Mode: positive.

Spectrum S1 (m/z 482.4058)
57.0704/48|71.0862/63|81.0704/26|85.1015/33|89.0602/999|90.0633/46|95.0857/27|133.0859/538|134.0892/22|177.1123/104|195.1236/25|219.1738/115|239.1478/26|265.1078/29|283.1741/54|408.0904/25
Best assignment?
Ion C25H56NO7+, likely [M+NH4]+ of C25H52O7; structure open. Class: Organooxygen compounds. Retention time: 37.4 min.
Fragment ions: 57.0704: C4H9+ | 71.0862: C5H11+ | 219.1738: C15H23O+
Candidates for C25H52O7 [M+NH4]+, with the chance of each: CCCCCCCCCCCCCOCCOCCOCCOCCOCCOCCO: 0.21 | CCCCCCCCCCCC(C)OCCOCCOCCOCCOCCOCCO (in silico): 0.12 | CC(C)CCCCCCCCCCOCCOCCOCCOCCOCCOCCO: 0.03 | other: 0.64

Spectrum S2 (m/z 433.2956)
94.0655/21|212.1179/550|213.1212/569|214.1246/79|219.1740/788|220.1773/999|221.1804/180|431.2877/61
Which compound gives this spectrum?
No annotation. Retention time: 38.4 min.

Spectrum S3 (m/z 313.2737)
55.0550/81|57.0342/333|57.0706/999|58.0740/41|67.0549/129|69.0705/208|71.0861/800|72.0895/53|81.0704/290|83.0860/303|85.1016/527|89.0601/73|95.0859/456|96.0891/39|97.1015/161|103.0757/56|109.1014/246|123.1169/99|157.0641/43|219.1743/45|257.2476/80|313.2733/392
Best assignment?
Lipid MG 16:0 (C19H38O4, [M+H-H2O]+); chains and positions are not fixed. Retention time: 39.6 min.
Fragment ions: 55.0550: C4H7+ | 57.0342: C3H5O+ | 57.0706: C4H9+ | 67.0549: C5H7+ | 69.0705: C5H9+ | 71.0861: C5H11+ | 81.0704: C6H9+ | 83.0860: C6H11+ | 85.1016: C6H13+ | 95.0859: C7H11+ | 97.1015: C7H13+ | 103.0757: C5H11O2+ | 109.1014: C8H13+ | 123.1169: C9H15+ | 257.2476: C16H33O2+ | 313.2733: C19H37O3+ (precursor)

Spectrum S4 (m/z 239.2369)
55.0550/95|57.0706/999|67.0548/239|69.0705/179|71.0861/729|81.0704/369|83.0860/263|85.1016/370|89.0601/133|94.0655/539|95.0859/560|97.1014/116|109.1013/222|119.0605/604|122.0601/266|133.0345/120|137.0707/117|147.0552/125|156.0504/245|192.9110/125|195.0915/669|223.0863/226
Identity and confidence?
The ion is C16H31O+. Class: Fatty Acyls. Retention time: 39.7 min.
Fragment ions: 55.0550: C4H7+ | 57.0706: C4H9+ | 67.0548: C5H7+ | 69.0705: C5H9+ | 71.0861: C5H11+ | 81.0704: C6H9+ | 83.0860: C6H11+ | 85.1016: C6H13+ | 95.0859: C7H11+ | 97.1014: C7H13+ | 109.1013: C8H13+

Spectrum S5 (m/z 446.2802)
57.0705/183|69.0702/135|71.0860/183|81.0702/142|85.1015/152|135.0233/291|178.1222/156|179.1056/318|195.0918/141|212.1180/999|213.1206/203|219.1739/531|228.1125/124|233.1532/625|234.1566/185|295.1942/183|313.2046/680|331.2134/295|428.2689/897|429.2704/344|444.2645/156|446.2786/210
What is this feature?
Best formula C28H35N3O2 as [M+H]+; not identified further. Retention time: 39.7 min.
Fragment ions: 57.0705: C4H9+ | 69.0702: C5H9+ | 71.0860: C5H11+ | 81.0702: C6H9+ | 85.1015: C6H13+ | 178.1222: C11H16NO+ | 179.1056: C9H13N3O+• | 195.0918: C13H11N2+ | 212.1180: C13H14N3+ | 219.1739: C15H23O+ | 228.1125: C13H14N3O+ | 233.1532: C15H21O2+ | 295.1942: C20H25NO+• | 313.2046: C20H27NO2+• | 428.2689: C28H34N3O+ | 446.2786: C28H36N3O2+ (precursor)

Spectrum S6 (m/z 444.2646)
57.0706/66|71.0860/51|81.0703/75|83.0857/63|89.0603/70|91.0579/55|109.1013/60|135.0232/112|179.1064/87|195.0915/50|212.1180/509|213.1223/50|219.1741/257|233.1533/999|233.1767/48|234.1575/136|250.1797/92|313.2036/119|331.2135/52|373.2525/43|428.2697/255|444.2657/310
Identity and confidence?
The ion is best explained as C28H34N3O2+. Retention time: 40.0 min.
Fragment ions: 57.0706: C4H9+ | 71.0860: C5H11+ | 81.0703: C6H9+ | 83.0857: C6H11+ | 109.1013: C8H13+ | 179.1064: C11H15O2+ | 195.0915: C13H11N2+ | 212.1180: C13H14N3+ | 219.1741: C15H23O+ | 233.1533: C15H21O2+ | 250.1797: C15H24NO2+ | 313.2036: C20H27NO2+• | 373.2525: C27H33O+ | 444.2657: C28H34N3O2+ (precursor)

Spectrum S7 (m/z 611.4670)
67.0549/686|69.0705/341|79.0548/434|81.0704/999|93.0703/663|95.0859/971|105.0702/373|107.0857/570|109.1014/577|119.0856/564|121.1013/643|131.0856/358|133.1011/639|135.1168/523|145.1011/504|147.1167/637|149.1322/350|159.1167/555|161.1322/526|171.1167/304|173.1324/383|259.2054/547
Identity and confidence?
The ion is C39H63O5+. Retention time: 40.4 min.
Fragment ions: 67.0549: C5H7+ | 69.0705: C5H9+ | 79.0548: C6H7+ | 81.0704: C6H9+ | 93.0703: C7H9+ | 95.0859: C7H11+ | 105.0702: C8H9+ | 107.0857: C8H11+ | 109.1014: C8H13+ | 119.0856: C9H11+ | 121.1013: C9H13+ | 131.0856: C10H11+ | 133.1011: C10H13+ | 135.1168: C10H15+ | 145.1011: C11H13+ | 147.1167: C11H15+ | 149.1322: C11H17+ | 159.1167: C12H15+ | 161.1322: C12H17+ | 171.1167: C13H15+ | 173.1324: C13H17+ | 259.2054: C18H27O+

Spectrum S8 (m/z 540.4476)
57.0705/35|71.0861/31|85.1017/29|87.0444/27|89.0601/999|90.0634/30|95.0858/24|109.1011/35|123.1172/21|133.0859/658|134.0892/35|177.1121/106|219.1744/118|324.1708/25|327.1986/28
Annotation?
Ion C28H62NO8+, likely [M+NH4]+ of C28H58O8; structure open. Class: Organooxygen compounds. Retention time: 40.7 min.
Fragment ions: 219.1744: C15H23O+
Candidates for C28H58O8 [M+NH4]+, with the chance of each: CCCCCCCCCCCCCCOCCOCCOCCOCCOCCOCCOCCO: 0.21 | CCCCCCCCCCCCC(C)OCCOCCOCCOCCOCCOCCOCCO (in silico): 0.08 | other: 0.71

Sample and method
Organism or sample type: Nelumbo nucifera
Mass spectrometer: Q Exactive
Study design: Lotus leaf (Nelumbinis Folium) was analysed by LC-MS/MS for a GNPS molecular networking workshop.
Sample: method: Q Exactive; material: leaf
Data set: Workshop molecular network
Accession: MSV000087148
